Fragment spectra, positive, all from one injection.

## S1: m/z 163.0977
81.0453/37 C4H5N2+ (loss of C4H6N2);82.0531/27;
83.0609/12 C4H7N2+ (loss of C4H4N2);95.0608/18 C5H7N2+ (loss of C3H4N2);
97.0764/13 C5H9N2+ (loss of C3H2N2);98.0717/6 C4H8N3+ (loss of C4H3N);
107.0606/6 C6H7N2+ (loss of C2H4N2);120.0558/8 C6H6N3+ (loss of C2H5N);
121.0636/7;121.0763/12 C7H9N2+ (loss of CH2N2);
122.0715/85 C6H8N3+ (loss of C2H3N);123.0667/8 C5H7N4+ (loss of C3H4);
123.0792/29;124.0869/10 C6H10N3+ (loss of C2HN);
136.0869/39 C7H10N3+ (loss of HCN);140.0818/13;
148.0865/7;163.0977/100 C8H11N4+ precursor
Annotation?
Ion formula C8H11N4+; adduct and structure open. RT = 10.5 min

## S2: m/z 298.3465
102.1281/2 C6H16N+;184.2057/1;
186.2215/21 C12H28N+;187.2249/3;
298.3464/100 C20H44N+ precursor
Best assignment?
Ion formula C20H44N+; adduct and structure open. Class: Organonitrogen compounds. RT = 10.6 min

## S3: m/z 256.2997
144.1746/13 C9H22N+;145.1780/1;
186.2217/1 C12H28N+ (loss of C5H10);256.2994/100 C17H38N+ precursor
What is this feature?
Ion formula C17H38N+; adduct and structure open. RT = 10.6 min

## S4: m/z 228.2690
106.0404/1;110.0715/1;
116.1436/24 C7H18N+;117.1470/2;
122.0715/1;144.1747/1;
146.0708/1;147.0664/4;
147.0789/1;149.0823/1;
161.0821/1;186.2211/1;
187.0977/3;188.0923/2;
188.1057/5;189.1119/1;
202.1088/1;228.2684/100 C15H34N+ precursor
Best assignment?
Ion formula C15H34N+; adduct and structure open. RT = 10.6 min

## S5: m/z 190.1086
80.0500/16 C5H6N+;95.0607/7 C5H7N2+ (loss of C4H5N3);
107.0606/20 C6H7N2+ (loss of C3H5N3);108.0560/17 C5H6N3+ (loss of C4H6N2);
109.0763/12 C6H9N2+ (loss of C3H3N3);110.0715/18 C5H8N3+ (loss of C4H4N2);
111.0795/9;122.0714/15 C6H8N3+ (loss of C3H4N2);
124.0870/16 C6H10N3+ (loss of C3H2N2);148.0867/30 C8H10N3+ (loss of CH2N2);
149.0820/100 C7H9N4+ (loss of C2H3N);150.0891/18;
150.1023/11 C8H12N3+ (loss of CN2);151.0973/9 C7H11N4+ (loss of C2HN);
163.0975/12 C8H11N4+ (loss of HCN);173.0820/14;
175.0976/7;190.1082/44 C9H12N5+ precursor
What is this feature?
Ion formula C9H12N5+; adduct and structure open. RT = 10.6 min

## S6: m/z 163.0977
81.0452/40 C4H5N2+ (loss of C4H6N2);82.0530/29;
83.0608/10 C4H7N2+ (loss of C4H4N2);95.0608/16 C5H7N2+ (loss of C3H4N2);
97.0764/12 C5H9N2+ (loss of C3H2N2);98.0716/6 C4H8N3+ (loss of C4H3N);
107.0605/5 C6H7N2+ (loss of C2H4N2);120.0557/6 C6H6N3+ (loss of C2H5N);
121.0634/8;121.0761/11 C7H9N2+ (loss of CH2N2);
122.0714/83 C6H8N3+ (loss of C2H3N);123.0666/6 C5H7N4+ (loss of C3H4);
123.0790/29;124.0867/7 C6H10N3+ (loss of C2HN);
136.0868/38 C7H10N3+ (loss of HCN);140.0817/14;
148.0865/7;163.0976/100 C8H11N4+ precursor
What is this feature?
Ion formula C8H11N4+; adduct and structure open. RT = 10.6 min

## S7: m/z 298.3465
85.1015/1;102.1280/2 C6H16N+;
184.2056/1;186.2214/20 C12H28N+;
187.2249/3;214.2523/1;
298.3463/100 C20H44N+ precursor
Annotation?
Ion formula C20H44N+; adduct and structure open. Class: Organonitrogen compounds. RT = 10.7 min

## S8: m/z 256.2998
144.1746/14 C9H22N+;145.1780/2;
186.2218/1 C12H28N+ (loss of C5H10);256.2994/100 C17H38N+ precursor
Best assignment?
Ion formula C17H38N+; adduct and structure open. RT = 10.7 min

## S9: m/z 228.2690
106.0403/1;110.0715/2;
116.1435/24 C7H18N+;117.1469/2;
120.0558/1;122.0713/1;
144.1742/1;146.0704/1;
147.0663/4;147.0786/1;
148.0863/1;149.0820/1;
161.0821/1;187.0977/3;
188.0921/2;188.1055/4;
202.1078/1;228.2683/100 C15H34N+ precursor
What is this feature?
Ion formula C15H34N+; adduct and structure open. RT = 10.7 min

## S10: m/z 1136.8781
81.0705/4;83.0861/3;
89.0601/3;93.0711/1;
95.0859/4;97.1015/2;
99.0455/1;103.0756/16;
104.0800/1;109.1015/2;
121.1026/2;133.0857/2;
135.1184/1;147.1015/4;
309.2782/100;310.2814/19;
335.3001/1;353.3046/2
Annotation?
No annotation. RT = 10.7 min

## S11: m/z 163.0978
81.0452/38 C4H5N2+ (loss of C4H6N2);82.0530/27;
83.0609/10 C4H7N2+ (loss of C4H4N2);95.0607/16 C5H7N2+ (loss of C3H4N2);
97.0764/13 C5H9N2+ (loss of C3H2N2);98.0716/6 C4H8N3+ (loss of C4H3N);
107.0607/6 C6H7N2+ (loss of C2H4N2);120.0558/7 C6H6N3+ (loss of C2H5N);
121.0635/8;121.0761/11 C7H9N2+ (loss of CH2N2);
122.0714/85 C6H8N3+ (loss of C2H3N);123.0666/7 C5H7N4+ (loss of C3H4);
123.0790/27;124.0867/7 C6H10N3+ (loss of C2HN);
136.0868/38 C7H10N3+ (loss of HCN);140.0817/12;
148.0867/6;163.0976/100 C8H11N4+ precursor
What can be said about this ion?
Ion formula C8H11N4+; adduct and structure open. RT = 10.7 min

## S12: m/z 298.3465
85.1015/1;102.1280/2 C6H16N+;
184.2058/1;186.2214/21 C12H28N+;
187.2247/3;214.2528/1;
298.3462/100 C20H44N+ precursor
What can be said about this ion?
Ion formula C20H44N+; adduct and structure open. Class: Organonitrogen compounds. RT = 10.8 min

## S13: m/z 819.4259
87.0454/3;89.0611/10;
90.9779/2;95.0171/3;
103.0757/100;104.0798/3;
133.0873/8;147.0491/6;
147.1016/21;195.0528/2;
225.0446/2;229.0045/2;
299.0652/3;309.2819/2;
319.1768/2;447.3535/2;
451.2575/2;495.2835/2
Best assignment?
No annotation. RT = 10.8 min

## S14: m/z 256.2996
144.1746/15 C9H22N+;145.1780/2;
186.2214/1 C12H28N+ (loss of C5H10);256.2995/100 C17H38N+ precursor
Annotation?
Ion formula C17H38N+; adduct and structure open. RT = 10.8 min

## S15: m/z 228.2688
85.1016/1;90.9770/1;
116.1435/25 C7H18N+;117.1469/2;
144.1745/1;228.2682/100 C15H34N+ precursor
What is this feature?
Ion formula C15H34N+; adduct and structure open. RT = 10.8 min

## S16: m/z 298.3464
85.1018/1;102.1280/2 C6H16N+;
184.8887/1;186.2215/19 C12H28N+;
187.2248/3;214.2529/1;
298.3463/100 C20H44N+ precursor
Identity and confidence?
Ion formula C20H44N+; adduct and structure open. RT = 10.9 min

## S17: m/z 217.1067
80.9485/7;83.0497/16 C5H7O+;
89.0603/9 C4H9O2+;101.0600/16 C5H9O2+;
110.0715/9;111.0443/50 C6H7O2+;
126.1280/7;129.0547/25 C6H9O3+ (loss of C4H8O2);
133.0764/9;155.0701/100;
156.0737/10;158.0733/11;
172.1331/19;173.0807/82;
174.0847/9;175.0977/19 C8H15O4+ (loss of C2H2O);
199.0962/9 C10H15O4+ (loss of H2O);217.1098/69 C10H17O5+ precursor
Identity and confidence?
Ion formula C10H17O5+; adduct and structure open. RT = 10.9 min

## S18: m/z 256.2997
115.9641/1;144.1745/14 C9H22N+;
145.1779/1;186.2216/1 C12H28N+ (loss of C5H10);
233.8996/2;251.9096/1;
256.2994/100 C17H38N+ precursor
Annotation?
Ion formula C17H38N+; adduct and structure open. Class: Organonitrogen compounds. RT = 10.9 min

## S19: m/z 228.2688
85.1025/1;116.1435/23 C7H18N+;
116.9518/1;117.1469/2;
117.9598/1;118.9674/2;
119.9753/4;121.9727/1;
134.9639/1;141.9849/1;
142.9928/1;144.1749/1;
163.9647/4;165.9646/1;
228.2683/100 C15H34N+ precursor
Which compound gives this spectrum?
Ion formula C15H34N+; adduct and structure open. Class: Organonitrogen compounds. RT = 10.9 min

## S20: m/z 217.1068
83.0497/15 C5H7O+;89.0602/8 C4H9O2+;
101.0601/15 C5H9O2+;111.0443/59 C6H7O2+;
113.9638/5;117.9597/6;
126.1273/4;127.0756/5 C7H11O2+ (loss of C3H6O3);
129.0547/28 C6H9O3+ (loss of C4H8O2);135.9260/7;
153.9367/23;155.0701/100;
156.0737/13;172.1331/12;
173.0807/89;174.0841/9;
199.0964/9 C10H15O4+ (loss of H2O);217.1066/76 C10H17O5+ precursor
Annotation?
Ion formula C10H17O5+; adduct and structure open. RT = 10.9 min

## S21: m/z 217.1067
83.0496/16 C5H7O+;84.9602/4;
89.0602/9 C4H9O2+;101.0601/14 C5H9O2+;
111.0442/54 C6H7O2+;112.0476/4;
113.9638/6;127.0755/5 C7H11O2+ (loss of C3H6O3);
129.0546/23 C6H9O3+ (loss of C4H8O2);155.0701/100;
155.9746/4;156.0734/11;
172.1331/6;172.9527/4;
173.0807/82;174.0840/8;
199.0961/9 C10H15O4+ (loss of H2O);217.1066/75 C10H17O5+ precursor
What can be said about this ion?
Ion formula C10H17O5+; adduct and structure open. RT = 11.0 min

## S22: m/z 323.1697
83.0501/4;84.9602/12;
89.0612/3;101.0608/4;
111.0444/25 C6H7O2+;129.0563/9 C6H9O3+;
155.0701/49;156.0754/4;
173.0808/60;174.0861/3;
199.0987/9;217.1068/100 C10H17O5+;
218.1101/15;231.9024/4;
241.8855/4;259.8975/7;
261.1374/8;278.9043/3
Annotation?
Ion formula C14H27O8+; adduct and structure open. Class: Fatty Acyls. RT = 11.1 min

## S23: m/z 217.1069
83.0496/16 C5H7O+;87.0447/3;
89.0238/3;89.0601/9 C4H9O2+;
101.0600/13 C5H9O2+;111.0443/55 C6H7O2+;
112.0473/4;113.0596/3;
127.0753/4 C7H11O2+ (loss of C3H6O3);129.0547/23 C6H9O3+ (loss of C4H8O2);
155.0701/100;155.9743/7;
156.0736/10;172.1328/4;
173.0807/83;174.0842/9;
199.0962/9 C10H15O4+ (loss of H2O);217.1065/78 C10H17O5+ precursor
Best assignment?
Ion formula C10H17O5+; adduct and structure open. RT = 11.1 min

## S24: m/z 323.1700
83.0502/4;89.0608/4;
110.0724/2;111.0443/30 C6H7O2+;
113.9648/3;129.0562/10 C6H9O3+;
155.0702/52;156.0752/3;
173.0808/54;174.0856/3;
199.0981/6;217.1068/100 C10H17O5+;
218.1102/16;236.8816/2;
254.8891/2;259.8969/3;
260.8856/2;261.1367/4
What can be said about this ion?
Ion formula C14H27O8+; adduct and structure open. RT = 11.2 min

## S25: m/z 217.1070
83.0497/14 C5H7O+;83.0860/2;
85.0654/3;89.0238/3;
89.0602/10 C4H9O2+;101.0601/15 C5H9O2+;
111.0443/51 C6H7O2+;112.0476/4;
127.0757/5 C7H11O2+ (loss of C3H6O3);129.0547/24 C6H9O3+ (loss of C4H8O2);
147.0656/2;155.0702/100;
155.9743/4;156.0735/9;
173.0808/81;174.0841/8;
199.0963/9 C10H15O4+ (loss of H2O);217.1067/77 C10H17O5+ precursor
Which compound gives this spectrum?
Ion formula C10H17O5+; adduct and structure open. RT = 11.2 min

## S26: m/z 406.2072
89.9583/3;111.0453/13 C6H7O2+;
129.0556/4;141.0029/3;
155.0701/82;156.0754/14;
173.0833/29;187.0980/4 C9H15O4+;
217.1107/24;326.8243/4;
337.8088/5;338.8098/12;
345.1604/5;389.1799/100 C18H29O9+ (loss of NH3);
390.1840/27;397.0716/3
Annotation?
Ion formula C18H32NO9+; adduct and structure open. RT = 11.3 min

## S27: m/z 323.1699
83.0502/3;89.0611/3;
101.0606/4;107.0719/2;
110.0723/4;111.0444/22 C6H7O2+;
129.0562/8 C6H9O3+;155.0703/51;
156.0755/4;173.0807/65;
174.0862/3;199.1001/8;
217.1069/100 C10H17O5+;218.1107/17;
226.8976/3;243.1528/2;
261.1368/4;280.6900/2
Identity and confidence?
Ion formula C14H27O8+; adduct and structure open. Class: Fatty Acyls. RT = 11.3 min

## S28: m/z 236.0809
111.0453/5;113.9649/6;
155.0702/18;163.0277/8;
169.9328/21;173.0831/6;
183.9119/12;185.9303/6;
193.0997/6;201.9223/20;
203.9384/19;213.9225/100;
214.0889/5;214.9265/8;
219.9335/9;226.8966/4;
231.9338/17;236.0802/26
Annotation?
Unassigned. RT = 11.3 min

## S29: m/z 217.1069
83.0497/16 C5H7O+;85.0653/3;
87.0446/3;89.0237/3;
89.0601/11 C4H9O2+;101.0600/14 C5H9O2+;
111.0443/60 C6H7O2+;112.0476/4;
127.0755/5 C7H11O2+ (loss of C3H6O3);129.0546/26 C6H9O3+ (loss of C4H8O2);
155.0701/100;155.9745/3;
156.0733/10;173.0807/86;
174.0841/9;194.9438/4;
199.0961/9 C10H15O4+ (loss of H2O);217.1066/77 C10H17O5+ precursor
What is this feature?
Ion formula C10H17O5+; adduct and structure open. RT = 11.3 min

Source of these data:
Organism or sample type: Homo sapiens
Acquired on: Q Exactive
Study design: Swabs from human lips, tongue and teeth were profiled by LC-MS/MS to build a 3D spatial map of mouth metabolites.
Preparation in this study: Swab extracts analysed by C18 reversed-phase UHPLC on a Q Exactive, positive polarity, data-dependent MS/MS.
Material: mouth swab
Method: C18 RP-UHPLC, Q Exactive, positive mode
Title: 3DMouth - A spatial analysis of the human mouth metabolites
Tags: Human, Swab, Mouth, Teeth
